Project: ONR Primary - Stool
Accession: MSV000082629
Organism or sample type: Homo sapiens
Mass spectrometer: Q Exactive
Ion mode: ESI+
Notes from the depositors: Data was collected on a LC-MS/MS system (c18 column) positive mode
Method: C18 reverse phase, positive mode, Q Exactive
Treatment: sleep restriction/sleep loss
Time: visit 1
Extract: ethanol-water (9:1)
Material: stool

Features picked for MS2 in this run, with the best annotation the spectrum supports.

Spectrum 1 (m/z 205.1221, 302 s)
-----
205.1222 / 100 C13H17O2+ precursor
121.0283 / 17 C7H5O2+ loss of C6H12
145.1011 / 13 C11H13+ loss of C2H4O2
159.1168 / 9 C12H15+ loss of CH2O2
163.1121 / 7 C11H15O+ loss of C2H2O
121.0647 / 6 C8H9O+ loss of C5H8O
131.0856 / 6 C10H11+ loss of C3H6O2
187.1107 / 6 C13H15O+ loss of H2O
107.0855 / 6 C8H11+ loss of C5H6O2
93.0699 / 5 C7H9+ loss of C6H8O2
105.0698 / 5 C8H9+ loss of C5H8O2
161.0961 / 5 C11H13O+ loss of C2H4O
123.0436 / 5 C7H7O2+ loss of C6H10
107.0491 / 5 C7H7O+ loss of C6H10O
119.0852 / 5 C9H11+ loss of C4H6O2
109.0647 / 4 C7H9O+ loss of C6H8O
79.0543 / 4 C6H7+ loss of C7H10O2
147.0803 / 4 C10H11O+ loss of C3H6O
113.9636 / 4
133.1013 / 3 C10H13+ loss of C3H4O2
121.1011 / 3
95.0491 / 3 C6H7O+ loss of C7H10O
177.1275 / 3 C12H17O+ loss of CO
135.0804 / 3
81.0700 / 3 C6H9+ loss of C7H8O2
117.0698 / 3 C9H9+ loss of C4H8O2
149.0594 / 3 C9H9O2+ loss of C4H8
177.0909 / 3 C11H13O2+ loss of C2H4
-----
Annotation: The ion is C13H17O2+.

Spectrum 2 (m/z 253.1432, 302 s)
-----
253.1430 / 100 C14H21O4+ precursor
133.1010 / 41 C10H13+ loss of C4H8O4
151.1116 / 25 C10H15O+ loss of C4H6O3
109.1011 / 24 C8H13+ loss of C6H8O4
107.0854 / 16 C8H11+ loss of C6H10O4
81.0700 / 16 C6H9+ loss of C8H12O4
67.0545 / 15 C5H7+ loss of C9H14O4
91.0542 / 13 C7H7+ loss of C7H14O4
105.0699 / 10 C8H9+ loss of C6H12O4
93.0697 / 9 C7H9+ loss of C7H12O4
79.0543 / 7 C6H7+ loss of C8H14O4
95.0855 / 7 C7H11+ loss of C7H10O4
111.0802 / 6 C7H11O+ loss of C7H10O3
85.0648 / 5 C5H9O+ loss of C9H12O3
69.0702 / 5 C5H9+ loss of C9H12O4
123.1168 / 5 C9H15+ loss of C5H6O4
95.0490 / 4 C6H7O+ loss of C8H14O3
99.0438 / 4 C5H7O2+ loss of C9H14O2
83.0491 / 4 C5H7O+ loss of C9H14O3
109.0646 / 4 C7H9O+ loss of C7H12O3
55.0546 / 4 C4H7+ loss of C10H14O4
83.0855 / 4 C6H11+ loss of C8H10O4
99.0802 / 3 C6H11O+ loss of C8H10O3
125.0958 / 3
55.0182 / 3 C3H3O+ loss of C11H18O3
81.0335 / 3 C5H5O+ loss of C9H16O3
97.0645 / 3 C6H9O+ loss of C8H12O3
119.0854 / 3 C9H11+ loss of C5H10O4
-----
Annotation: The ion is C14H21O4+.

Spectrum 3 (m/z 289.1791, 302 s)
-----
163.0753 / 100 C10H11O2+ loss of C8H14O
289.1790 / 71 C18H25O3+ precursor
107.0855 / 31 C8H11+ loss of C10H14O3
67.0545 / 26 C5H7+
205.1222 / 24 C13H17O2+ loss of C5H8O
109.1011 / 21 C8H13+ loss of C10H12O3
191.1066 / 18 C12H15O2+ loss of C6H10O
135.0802 / 17
93.0698 / 16 C7H9+ loss of C11H16O3
97.0648 / 15 C6H9O+ loss of C12H16O2
242.2478 / 15
79.0543 / 14 C6H7+
243.1741 / 14 C17H23O+ loss of CH2O2
171.1013 / 13 C9H15O3+ loss of C9H10
149.0957 / 13 C10H13O+ loss of C8H12O2
81.0701 / 13 C6H9+
125.0961 / 12
55.0547 / 11 C4H7+
95.0853 / 11 C7H11+ loss of C11H14O3
271.1687 / 10 C18H23O2+ loss of H2O
261.1844 / 10 C17H25O2+ loss of CO
175.1118 / 9 C12H15O+ loss of C6H10O2
131.0852 / 9 C10H11+ loss of C8H14O3
161.0963 / 9 C11H13O+ loss of C7H12O2
119.0856 / 8 C9H11+ loss of C9H14O3
145.1012 / 8 C11H13+ loss of C7H12O3
91.0542 / 8 C7H7+ loss of C11H18O3
133.1015 / 8 C10H13+ loss of C8H12O3
-----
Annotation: The ion is C18H25O3+.

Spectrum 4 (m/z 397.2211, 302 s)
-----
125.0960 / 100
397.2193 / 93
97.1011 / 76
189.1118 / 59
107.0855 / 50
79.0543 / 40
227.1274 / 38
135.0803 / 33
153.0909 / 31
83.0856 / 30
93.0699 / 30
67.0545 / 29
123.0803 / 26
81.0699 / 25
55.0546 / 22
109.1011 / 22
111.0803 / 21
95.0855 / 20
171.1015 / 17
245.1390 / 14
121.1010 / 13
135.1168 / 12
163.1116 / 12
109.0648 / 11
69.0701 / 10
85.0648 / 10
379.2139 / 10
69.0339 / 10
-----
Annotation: No annotation.

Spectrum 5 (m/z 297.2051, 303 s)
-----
279.1953 / 100 C17H27O3+ loss of H2O
95.0855 / 40 C7H11+
81.0698 / 32 C6H9+
71.0858 / 29 C5H11+
121.1012 / 29
153.0910 / 29 C9H13O2+ loss of C8H16O2
67.0546 / 28 C5H7+
93.0697 / 28 C7H9+
111.0805 / 25 C7H11O+ loss of C10H18O3
109.1013 / 24 C8H13+ loss of C9H16O4
99.0803 / 21 C6H11O+ loss of C11H18O3
107.0854 / 19 C8H11+ loss of C9H18O4
125.0962 / 18
79.0542 / 17 C6H7+
109.0649 / 16 C7H9O+ loss of C10H20O3
265.0853 / 16
69.0702 / 15 C5H9+
95.0490 / 15 C6H7O+
83.0856 / 15 C6H11+
99.0440 / 15 C5H7O2+ loss of C12H22O2
97.0649 / 14 C6H9O+
85.0649 / 14 C5H9O+
163.1112 / 14 C11H15O+ loss of C6H14O3
97.1012 / 13 C7H13+
133.1012 / 13 C10H13+ loss of C7H16O4
149.0965 / 8 C10H13O+ loss of C7H16O3
141.0914 / 8 C8H13O2+ loss of C9H16O2
57.0703 / 8 C4H9+
-----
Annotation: Ion C17H29O4+, likely [M+H]+ of C17H28O4; structure open.

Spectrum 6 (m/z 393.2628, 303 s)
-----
205.1222 / 100 C13H17O2+ loss of C10H20O3
125.0962 / 85
99.0441 / 84 C5H7O2+
109.0649 / 69 C7H9O+
223.1321 / 63 C13H19O3+ loss of C10H18O2
393.2649 / 58 C23H37O5+ precursor
107.0857 / 58 C8H11+
163.1117 / 52 C11H15O+
81.0700 / 51 C6H9+
95.0855 / 50 C7H11+
133.1013 / 44 C10H13+
149.0959 / 44 C10H13O+
121.1010 / 41
93.0700 / 41 C7H9+
145.1012 / 41 C11H13+
123.0805 / 40
127.1117 / 38 C8H15O+
165.0913 / 35 C10H13O2+
375.2547 / 35
161.0962 / 35 C11H13O+
99.0803 / 33 C6H11O+
95.0491 / 29 C6H7O+
71.0494 / 29 C4H7O+
155.1070 / 29 C9H15O2+
135.0806 / 29
105.0698 / 29 C8H9+
167.1065 / 29 C10H15O2+
111.0803 / 29 C7H11O+
-----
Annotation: The ion is C23H37O5+.

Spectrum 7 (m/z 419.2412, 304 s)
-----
419.2407 / 100 C22H36NaO6+ precursor
125.0959 / 26
95.0855 / 22 C7H11+
135.0807 / 20
119.0852 / 20 C9H11+
95.0491 / 18 C6H7O+
109.0646 / 18 C7H9O+
163.1114 / 17 C11H15O+
99.0441 / 16 C5H7O2+
149.0958 / 10 C10H13O+
107.0854 / 10 C8H11+
67.0544 / 9 C5H7+
81.0700 / 9 C6H9+
93.0699 / 9 C7H9+
303.1558 / 8 C16H24NaO4+ loss of C6H12O2
99.0804 / 8 C6H11O+
123.0803 / 8
179.1078 / 7
105.0694 / 7 C8H9+
133.1011 / 7 C10H13+
147.1167 / 7 C11H15+
125.0597 / 7 C7H9O2+
121.0647 / 7 C8H9O+
97.0646 / 7 C6H9O+
71.0494 / 7 C4H7O+
161.0954 / 7 C11H13O+
193.1222 / 7 C12H17O2+
83.0854 / 7 C6H11+
-----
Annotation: Formula only (level 4): C22H36O6, [M+Na]+.

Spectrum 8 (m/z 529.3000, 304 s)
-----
83.0856 / 100 C6H11+
97.1011 / 68 C7H13+
125.0960 / 66
111.0803 / 52 C7H11O+
175.0965 / 48 C8H15O4+
189.1121 / 43 C9H17O4+
55.0546 / 39 C4H7+
143.0702 / 34 C7H11O3+
69.0702 / 31 C5H9+
139.0754 / 26 C8H11O2+
129.0909 / 25 C7H13O2+
107.0853 / 25 C8H11+
213.1121 / 20 C11H17O4+
153.0912 / 16 C9H13O2+
227.1275 / 16 C12H19O4+
109.1011 / 16 C8H13+
79.0544 / 16 C6H7+
95.0854 / 15 C7H11+
171.1018 / 14 C9H15O3+
157.0859 / 14 C8H13O3+
529.2964 / 13 C27H45O10+ precursor
97.0647 / 13 C6H9O+
135.0802 / 13
81.0701 / 13 C6H9+
355.2115 / 11 C19H31O6+ loss of C8H14O4
125.0596 / 11 C7H9O2+
123.0804 / 10
143.1066 / 10 C8H15O2+
-----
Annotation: Best ion formula, uncertain: C27H45O10+. This ion alone may not settle the call.

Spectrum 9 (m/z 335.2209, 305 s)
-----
335.2207 / 100 C20H31O4+ precursor
125.0961 / 81
123.0805 / 48
317.2104 / 42 C20H29O3+ loss of H2O
107.0854 / 37 C8H11+
95.0855 / 36 C7H11+
93.0698 / 32 C7H9+
81.0698 / 32 C6H9+
133.1012 / 31 C10H13+
85.0648 / 31 C5H9O+
109.0647 / 27 C7H9O+
99.0805 / 27 C6H11O+
151.1115 / 26 C10H15O+ loss of C10H16O3
119.0854 / 26 C9H11+
99.0441 / 25 C5H7O2+
149.0961 / 25 C10H13O+ loss of C10H18O3
163.1120 / 23 C11H15O+ loss of C9H16O3
121.0648 / 23 C8H9O+
121.1011 / 22
135.0805 / 22
317.1751 / 22
69.0338 / 21 C4H5O+
299.1998 / 21 C20H27O2+ loss of 2 H2O
165.0906 / 20 C10H13O2+ loss of C10H18O2
189.1272 / 20 C13H17O+ loss of C7H14O3
111.0804 / 19 C7H11O+
67.0546 / 19 C5H7+
173.1325 / 19 C13H17+ loss of C7H14O4
-----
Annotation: The ion is C20H31O4+.

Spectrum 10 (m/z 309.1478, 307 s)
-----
137.0596 / 100 C8H9O2+ loss of C12H12O
309.1482 / 98 C20H21O3+ precursor
162.0674 / 89 C10H10O2+•
133.0646 / 89 C9H9O+ loss of C11H12O2
107.0490 / 81 C7H7O+
235.0749 / 69 C16H11O2+ loss of C4H10O
161.0596 / 55 C10H9O2+ loss of C10H12O
291.1952 / 45
277.1217 / 35 C19H17O2+ loss of CH4O
147.0805 / 34 C10H11O+ loss of C10H10O2
147.0439 / 34 C9H7O2+ loss of C11H14O
105.0699 / 33 C8H9+
185.0959 / 32 C13H13O+ loss of C7H8O2
267.1012 / 32 C17H15O3+ loss of C3H6
93.0699 / 29 C7H9+
163.0754 / 26 C10H11O2+ loss of C10H10O
255.1019 / 25 C16H15O3+ loss of C4H6
229.0857 / 25 C14H13O3+ loss of C6H8
71.0857 / 23 C5H11+
157.0649 / 22 C11H9O+ loss of C9H12O2
95.0854 / 22 C7H11+
119.0854 / 22 C9H11+ loss of C11H10O3
131.0492 / 21 C9H7O+ loss of C11H14O2
91.0542 / 20 C7H7+
175.0750 / 20 C11H11O2+ loss of C9H10O
79.0542 / 20 C6H7+
107.0854 / 19 C8H11+
131.0851 / 18 C10H11+ loss of C10H10O3
-----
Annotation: The ion is C20H21O3+.

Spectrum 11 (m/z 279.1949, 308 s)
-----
81.0700 / 100 C6H9+ loss of C11H18O3
95.0855 / 96 C7H11+ loss of C10H16O3
279.1952 / 74 C17H27O3+ precursor
67.0545 / 68 C5H7+
109.1012 / 55 C8H13+ loss of C9H14O3
151.1118 / 47 C10H15O+ loss of C7H12O2
135.0803 / 47
261.1847 / 46 C17H25O2+ loss of H2O
93.0698 / 45 C7H9+ loss of C10H18O3
71.0858 / 44 C5H11+
107.0855 / 44 C8H11+ loss of C9H16O3
99.0804 / 30 C6H11O+ loss of C11H16O2
163.1115 / 30 C11H15O+ loss of C6H12O2
69.0701 / 29 C5H9+
121.1010 / 28
135.1167 / 28 C10H15+ loss of C7H12O3
109.0648 / 26 C7H9O+ loss of C10H18O2
147.1164 / 26 C11H15+ loss of C6H12O3
95.0490 / 26 C6H7O+ loss of C11H20O2
123.1166 / 25 C9H15+ loss of C8H12O3
79.0544 / 25 C6H7+
133.1010 / 23 C10H13+ loss of C7H14O3
145.1011 / 23 C11H13+ loss of C6H14O3
149.0960 / 22 C10H13O+ loss of C7H14O2
119.0857 / 21 C9H11+ loss of C8H16O3
57.0703 / 21 C4H9+
105.0697 / 19 C8H9+ loss of C9H18O3
97.0649 / 19 C6H9O+ loss of C11H18O2
-----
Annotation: The ion is C17H27O3+.

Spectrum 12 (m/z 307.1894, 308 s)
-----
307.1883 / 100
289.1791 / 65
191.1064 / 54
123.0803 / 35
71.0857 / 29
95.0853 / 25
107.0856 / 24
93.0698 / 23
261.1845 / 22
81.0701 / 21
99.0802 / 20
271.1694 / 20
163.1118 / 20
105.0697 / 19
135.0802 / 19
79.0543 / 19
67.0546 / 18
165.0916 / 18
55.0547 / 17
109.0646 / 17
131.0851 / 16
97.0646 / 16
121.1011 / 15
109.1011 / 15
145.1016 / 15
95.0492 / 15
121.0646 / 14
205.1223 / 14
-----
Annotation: Unknown.

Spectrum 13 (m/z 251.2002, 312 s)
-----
251.2010 / 100 C16H27O2+ precursor
95.0856 / 82 C7H11+ loss of C9H16O2
81.0700 / 74 C6H9+ loss of C10H18O2
93.0700 / 59 C7H9+ loss of C9H18O2
121.1010 / 56
109.1011 / 55 C8H13+ loss of C8H14O2
99.0805 / 54 C6H11O+ loss of C10H16O
165.1276 / 53 C11H17O+ loss of C5H10O
107.0855 / 51 C8H11+ loss of C8H16O2
67.0545 / 49 C5H7+ loss of C11H20O2
123.0805 / 49
71.0859 / 48 C5H11+ loss of C11H16O2
127.1116 / 38 C8H15O+ loss of C8H12O
135.0803 / 37
147.1168 / 36 C11H15+ loss of C5H12O2
135.1168 / 35 C10H15+ loss of C6H12O2
145.1012 / 35
109.0647 / 33 C7H9O+ loss of C9H18O
105.0699 / 33 C8H9+ loss of C8H18O2
149.0964 / 33 C10H13O+ loss of C6H14O
119.0855 / 31 C9H11+ loss of C7H16O2
79.0544 / 30 C6H7+ loss of C10H20O2
233.1903 / 29 C16H25O+ loss of H2O
133.1011 / 27 C10H13+ loss of C6H14O2
123.1169 / 27 C9H15+ loss of C7H12O2
97.0649 / 26 C6H9O+ loss of C10H18O
125.0961 / 26
131.0856 / 25 C10H11+ loss of C6H16O2
-----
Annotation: The ion is C16H27O2+.

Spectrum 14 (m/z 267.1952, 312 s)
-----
267.1952 / 100 C16H27O3+ precursor
249.1849 / 87 C16H25O2+ loss of H2O
123.0804 / 55
95.0854 / 52 C7H11+ loss of C9H16O3
81.0701 / 49 C6H9+ loss of C10H18O3
93.0697 / 44 C7H9+ loss of C9H18O3
119.0856 / 39 C9H11+ loss of C7H16O3
209.1177 / 36
107.0854 / 33 C8H11+ loss of C8H16O3
109.0647 / 33 C7H9O+ loss of C9H18O2
133.1006 / 30 C10H13+ loss of C6H14O3
249.1481 / 28
121.1011 / 28
69.0701 / 28 C5H9+ loss of C11H18O3
99.0440 / 28
137.0960 / 28 C9H13O+ loss of C7H14O2
71.0494 / 27 C4H7O+ loss of C12H20O2
99.0804 / 27 C6H11O+ loss of C10H16O2
67.0545 / 26 C5H7+
231.1383 / 26
147.1170 / 25 C11H15+ loss of C5H12O3
163.1117 / 24 C11H15O+ loss of C5H12O2
85.0649 / 24 C5H9O+ loss of C11H18O2
125.0961 / 23
95.0491 / 23 C6H7O+ loss of C10H20O2
109.1011 / 23 C8H13+ loss of C8H14O3
111.0803 / 21 C7H11O+ loss of C9H16O2
97.0649 / 20 C6H9O+ loss of C10H18O2
-----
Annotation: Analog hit: FA 18:3;O2 | [M+H-H2O]+ | delta -26.0157 | -C2H2. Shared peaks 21, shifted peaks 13. Ion formula C16H27O3+. The formula is firmer than the structure.

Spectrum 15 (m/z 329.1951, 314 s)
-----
57.0703 / 100 C4H9+
101.0597 / 58 C5H9O2+
111.0438 / 49 C6H7O2+
127.1118 / 45 C8H15O+
109.1012 / 45 C8H13+
129.0547 / 38 C6H9O3+
191.1793 / 36 C14H23+ loss of C3H6O6
95.0854 / 32 C7H11+
135.1164 / 27 C10H15+ loss of C7H14O6
209.1899 / 26 C14H25O+ loss of C3H4O5
55.0547 / 25 C4H7+
83.0491 / 24 C5H7O+
69.0702 / 23 C5H9+
67.0544 / 21 C5H7+
83.0856 / 21 C6H11+
121.1012 / 19
81.0699 / 19 C6H9+
107.0855 / 18 C8H11+
71.0858 / 18 C5H11+
147.0649 / 16 C6H11O4+ loss of C11H18O2
125.0960 / 15
185.0806 / 15 C9H13O4+ loss of C8H16O2
97.1011 / 14 C7H13+
97.0647 / 13 C6H9O+
93.0699 / 13 C7H9+
99.0804 / 12 C6H11O+
111.0802 / 11 C7H11O+
139.1117 / 11 C9H15O+ loss of C8H14O5
-----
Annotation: The ion is C17H29O6+.

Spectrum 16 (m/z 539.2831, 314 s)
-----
153.0909 / 100 C9H13O2+
125.0960 / 88
97.1011 / 75 C7H13+
227.1275 / 68 C12H19O4+
189.1122 / 65 C9H17O4+
83.0856 / 63 C6H11+
107.0855 / 46 C8H11+
125.0596 / 40 C7H9O2+
139.0752 / 36 C8H11O2+
67.0546 / 31 C5H7+
69.0701 / 27 C5H9+
245.1373 / 25 C12H21O5+
55.0548 / 25 C4H7+
81.0700 / 25 C6H9+
111.0803 / 23 C7H11O+
143.0699 / 23 C7H11O3+
79.0542 / 22 C6H7+
175.0969 / 20 C8H15O4+
93.0698 / 19 C7H9+
135.0801 / 19
539.2774 / 19
95.0854 / 19 C7H11+
109.1013 / 17 C8H13+
199.0966 / 16 C10H15O4+
379.2117 / 15 C21H31O6+ loss of C7H12O4
151.1115 / 15 C10H15O+
123.0803 / 15
171.1012 / 15 C9H15O3+
-----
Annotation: The ion is C28H43O10+.

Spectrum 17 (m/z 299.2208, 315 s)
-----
71.0857 / 100 C5H11+
99.0804 / 98 C6H11O+
109.1011 / 44 C8H13+ loss of C9H18O4
95.0854 / 39 C7H11+
81.0699 / 36 C6H9+
299.2231 / 33 C17H31O4+ precursor
97.1011 / 28 C7H13+
189.1636 / 26
83.0856 / 26 C6H11+
123.1165 / 21 C9H15+ loss of C8H16O4
67.0545 / 21 C5H7+
243.1954 / 19 C14H27O3+ loss of C3H4O
69.0702 / 15 C5H9+
93.0697 / 15 C7H9+
207.1743 / 14
179.1794 / 14
55.0547 / 13 C4H7+
133.1009 / 13 C10H13+ loss of C7H18O4
57.0339 / 12 C3H5O+
119.0853 / 11 C9H11+ loss of C8H20O4
107.0853 / 11 C8H11+ loss of C9H20O4
147.1167 / 10 C11H15+ loss of C6H16O4
127.1116 / 9 C8H15O+ loss of C9H16O3
111.0804 / 9 C7H11O+ loss of C10H20O3
121.1013 / 8
225.1851 / 8 C14H25O2+ loss of C3H6O2
85.0648 / 7 C5H9O+
151.1118 / 6 C10H15O+ loss of C7H16O3
-----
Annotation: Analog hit: MG 12:0 | [M+H-H2O]+ | delta +42.0106 | +C2H2O. (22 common, 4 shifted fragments) Ion formula C17H31O4+. The scaffold is a hypothesis.

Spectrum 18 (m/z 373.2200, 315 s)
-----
83.0856 / 100 C6H11+
125.0960 / 64
175.0964 / 59 C8H15O4+ loss of C11H18O3
97.1011 / 58 C7H13+
55.0547 / 44 C4H7+
111.0802 / 42 C7H11O+
189.1119 / 32 C9H17O4+ loss of C10H16O3
107.0853 / 25 C8H11+
129.0909 / 23 C7H13O2+
69.0701 / 21 C5H9+
157.0862 / 17 C8H13O3+
81.0699 / 16 C6H9+
67.0545 / 15 C5H7+
79.0543 / 15 C6H7+
95.0853 / 14 C7H11+
93.0697 / 14 C7H9+
139.0754 / 13 C8H11O2+
245.1375 / 12 C12H21O5+ loss of C7H12O2
143.1066 / 10 C8H15O2+
135.0798 / 9
109.1011 / 9 C8H13+
171.1016 / 8 C9H15O3+
355.2163 / 7
213.1121 / 7 C11H17O4+ loss of C8H16O3
227.1278 / 5 C12H19O4+ loss of C7H14O3
133.1011 / 5 C10H13+
153.0905 / 5 C9H13O2+
127.1114 / 5 C8H15O+
-----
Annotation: Best ion formula, uncertain: C19H33O7+.

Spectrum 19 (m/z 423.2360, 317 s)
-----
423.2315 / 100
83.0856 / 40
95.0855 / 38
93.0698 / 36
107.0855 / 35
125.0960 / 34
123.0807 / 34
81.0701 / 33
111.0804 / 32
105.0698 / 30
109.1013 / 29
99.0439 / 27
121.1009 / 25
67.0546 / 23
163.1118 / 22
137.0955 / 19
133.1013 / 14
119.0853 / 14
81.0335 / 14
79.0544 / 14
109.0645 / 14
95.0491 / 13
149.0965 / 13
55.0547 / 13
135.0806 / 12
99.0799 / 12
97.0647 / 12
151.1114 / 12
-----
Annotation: No confident match or formula.

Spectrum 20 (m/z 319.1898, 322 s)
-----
319.1888 / 100 C19H27O4+ precursor
163.1117 / 33 C11H15O+ loss of C8H12O3
149.0959 / 32 C10H13O+ loss of C9H14O3
301.1794 / 31 C19H25O3+ loss of H2O
95.0855 / 30 C7H11+
93.0699 / 27 C7H9+
123.0803 / 27
81.0700 / 23 C6H9+
107.0855 / 22 C8H11+
161.0958 / 22 C11H13O+ loss of C8H14O3
133.1011 / 20 C10H13+ loss of C9H14O4
119.0856 / 20 C9H11+
135.0804 / 19
131.0854 / 18 C10H11+ loss of C9H16O4
109.1012 / 13 C8H13+
121.0650 / 13 C8H9O+ loss of C11H18O3
71.0859 / 13 C5H11+
175.1123 / 13 C12H15O+ loss of C7H12O3
301.2132 / 12
121.1010 / 12
105.0699 / 12 C8H9+
145.1009 / 11 C11H13+ loss of C8H14O4
109.0648 / 11 C7H9O+
205.1233 / 10
99.0801 / 10 C6H11O+
157.1015 / 10 C12H13+ loss of C7H14O4
95.0491 / 9 C6H7O+
125.0961 / 9
-----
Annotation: The ion is C19H27O4+.

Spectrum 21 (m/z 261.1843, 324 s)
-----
261.1848 / 100 C17H25O2+ precursor
175.1118 / 40 C12H15O+ loss of C5H10O
145.1011 / 37 C11H13+ loss of C6H12O2
95.0855 / 35 C7H11+ loss of C10H14O2
81.0700 / 34 C6H9+ loss of C11H16O2
133.1008 / 34 C10H13+ loss of C7H12O2
131.0855 / 31 C10H11+ loss of C7H14O2
107.0854 / 28 C8H11+ loss of C9H14O2
243.1743 / 27 C17H23O+ loss of H2O
159.1170 / 26 C12H15+ loss of C5H10O2
93.0698 / 24 C7H9+ loss of C10H16O2
105.0700 / 24 C8H9+ loss of C9H16O2
147.1169 / 24 C11H15+ loss of C6H10O2
119.0855 / 23 C9H11+ loss of C8H14O2
121.1011 / 21
243.2111 / 21
149.0962 / 21 C10H13O+ loss of C7H12O
173.1322 / 20 C13H17+ loss of C4H8O2
163.1119 / 19 C11H15O+ loss of C6H10O
71.0857 / 19 C5H11+ loss of C12H14O2
79.0545 / 16 C6H7+ loss of C11H18O2
99.0806 / 16 C6H11O+ loss of C11H14O
135.0804 / 16
67.0546 / 15 C5H7+ loss of C12H18O2
135.1168 / 15 C10H15+ loss of C7H10O2
187.1114 / 15 C13H15O+ loss of C4H10O
161.1322 / 14 C12H17+ loss of C5H8O2
147.0802 / 14 C10H11O+ loss of C7H14O
-----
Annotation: The ion is C17H25O2+.

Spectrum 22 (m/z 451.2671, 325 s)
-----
451.2710 / 100 C25H39O7+ precursor
125.0959 / 37
93.0699 / 37 C7H9+
123.0805 / 37
107.0855 / 36 C8H11+
95.0857 / 35 C7H11+
133.1008 / 27 C10H13+
81.0699 / 26 C6H9+
109.1011 / 25 C8H13+
109.0649 / 24 C7H9O+
145.1010 / 23 C11H13+
111.0803 / 23 C7H11O+
67.0545 / 22 C5H7+
163.1115 / 21 C11H15O+
125.0597 / 13 C7H9O2+
335.1806 / 13
161.0959 / 13 C11H13O+
105.0698 / 12 C8H9+
97.0650 / 12 C6H9O+
189.0916 / 12 C12H13O2+
137.0963 / 11 C9H13O+
135.1170 / 11 C10H15+
121.1011 / 11
99.0802 / 11 C6H11O+
147.1162 / 11 C11H15+
127.1117 / 9 C8H15O+
71.0494 / 9 C4H7O+
183.1018 / 9 C10H15O3+
-----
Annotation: Level 4: C25H38O7 | [M+H]+.
